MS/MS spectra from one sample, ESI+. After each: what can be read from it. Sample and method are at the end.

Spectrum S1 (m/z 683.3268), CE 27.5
55.0552 8 C4H7+
67.0549 6 C5H7+
69.0342 5 C4H5O+
69.0707 10 C5H9+
79.0549 6 C6H7+
81.0707 10 C6H9+
83.0861 6 C6H11+
85.0291 10 C4H5O2+
87.0082 5 C3H3O3+
91.0546 11 C7H7+
95.0861 10 C7H11+
97.0291 7 C5H5O2+
97.1019 7 C7H13+
105.0186 5 C3H5O4+
109.1014 5 C8H13+
119.0494 20 C8H7O+
127.0395 11 C6H7O3+
135.1167 6 C10H15+
147.0440 100 C9H7O2+
235.2056 10 C16H27O+
253.2168 14 C16H29O2+
395.0950 6
Annotation: Ion C34H51O14+, likely [M+H]+ of C34H50O14; structure open. Confidence 0.96.

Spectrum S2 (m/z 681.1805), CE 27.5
119.0494 1
147.0440 2
167.0489 2
175.0390 1
195.0436 1
207.0654 2
212.0468 2
227.0698 1
240.0416 6
253.0494 1
255.0650 8 C15H11O4+
257.0809 2
268.0365 6
270.0520 2
283.0597 8 C16H11O5+
298.0471 6
313.0703 100 C17H13O6+
314.0735 2
Annotation: Ion C34H33O15+; neutral C34H32O15, RDBE 19; structure open.

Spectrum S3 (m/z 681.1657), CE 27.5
57.0343 2
69.0342 4
71.0499 11 C4H7O+
81.0341 3
85.0290 12 C4H5O2+
87.0081 2
97.0289 4 C5H5O2+
99.0444 1
109.0288 1
121.0285 3
127.0391 3
129.0546 3
153.0182 3
159.0289 1
165.0179 1
181.0495 1
231.0488 4
241.0500 1
287.0547 100 C15H11O6+
288.0582 3
299.0544 1
329.0646 1
Annotation: Ion formula C30H33O18+; adduct and structure open. Likely class: Flavonoids. Confidence 1.00.

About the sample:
Organism listed for the study: Sesbania cannabina
Acquired on: Q Exactive
Project: Reference metabolome of Sesbania cannabina, several tissues, redundant spectra removed
